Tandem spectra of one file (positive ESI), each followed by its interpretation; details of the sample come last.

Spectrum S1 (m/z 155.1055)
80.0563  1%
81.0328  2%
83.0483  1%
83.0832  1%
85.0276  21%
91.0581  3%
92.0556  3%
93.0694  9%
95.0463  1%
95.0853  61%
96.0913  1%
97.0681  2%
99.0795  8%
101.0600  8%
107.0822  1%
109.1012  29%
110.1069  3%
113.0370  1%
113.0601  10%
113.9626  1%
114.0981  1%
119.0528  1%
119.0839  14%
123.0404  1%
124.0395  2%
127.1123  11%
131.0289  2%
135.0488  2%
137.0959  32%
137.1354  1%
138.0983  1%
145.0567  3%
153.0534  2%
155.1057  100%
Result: The ion is C9H15O2+. RT 3.5 min.
Peak assignments: 155.1057 = precursor | 137.0959 = C9H13O+ loss of H2O | 119.0839 = C9H11+ loss of 2 H2O | 113.0601 = C6H9O2+ loss of C3H6 | 109.1012 = C8H13+ loss of CH2O2 | 101.0600 = C5H9O2+ loss of C4H6 | 99.0795 = C6H11O+ loss of C3H4O | 95.0853 = C7H11+ loss of C2H4O2 | 93.0694 = C7H9+ loss of C2H6O2 | 85.0276 = C4H5O2+ loss of C5H10

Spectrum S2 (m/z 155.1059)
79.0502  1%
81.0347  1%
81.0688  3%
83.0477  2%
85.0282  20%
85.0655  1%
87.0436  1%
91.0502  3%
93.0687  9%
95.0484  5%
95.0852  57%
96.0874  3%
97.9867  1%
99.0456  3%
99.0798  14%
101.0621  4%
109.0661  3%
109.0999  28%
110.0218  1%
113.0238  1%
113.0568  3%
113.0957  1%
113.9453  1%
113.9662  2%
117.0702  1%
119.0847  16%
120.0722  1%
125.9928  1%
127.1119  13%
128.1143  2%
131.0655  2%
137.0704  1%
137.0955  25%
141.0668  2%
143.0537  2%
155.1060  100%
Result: The ion is C9H15O2+. RT 3.6 min.
Peak assignments: 155.1060 = precursor | 137.0955 = C9H13O+ loss of H2O | 127.1119 = C8H15O+ loss of CO | 119.0847 = C9H11+ loss of 2 H2O | 109.0999 = C8H13+ loss of CH2O2 | 99.0798 = C6H11O+ loss of C3H4O | 95.0852 = C7H11+ loss of C2H4O2 | 95.0484 = C6H7O+ loss of C3H8O | 93.0687 = C7H9+ loss of C2H6O2 | 85.0282 = C4H5O2+ loss of C5H10 | 81.0688 = C6H9+ loss of C3H6O2

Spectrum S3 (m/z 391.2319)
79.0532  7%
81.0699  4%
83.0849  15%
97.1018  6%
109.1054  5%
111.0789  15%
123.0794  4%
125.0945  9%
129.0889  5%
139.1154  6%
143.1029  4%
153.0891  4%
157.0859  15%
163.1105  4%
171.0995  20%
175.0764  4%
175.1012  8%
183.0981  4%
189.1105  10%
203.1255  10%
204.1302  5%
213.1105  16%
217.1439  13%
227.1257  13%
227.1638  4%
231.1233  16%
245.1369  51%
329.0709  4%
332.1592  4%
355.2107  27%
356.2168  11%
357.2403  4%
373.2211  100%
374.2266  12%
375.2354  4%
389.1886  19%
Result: The ion is C19H35O8+. Likely class: Fatty Acyls. RT 3.8 min.
Peak assignments: 373.2211 = C19H33O7+ loss of H2O | 355.2107 = C19H31O6+ loss of 2 H2O | 245.1369 = C12H21O5+ | 227.1257 = C12H19O4+ | 213.1105 = C11H17O4+ | 189.1105 = C9H17O4+ | 163.1105 = C11H15O+ | 157.0859 = C8H13O3+ | 125.0945 = C8H13O+ | 123.0794 = C8H11O+ | 111.0789 = C7H11O+ | 83.0849 = C6H11+ | 79.0532 = C6H7+
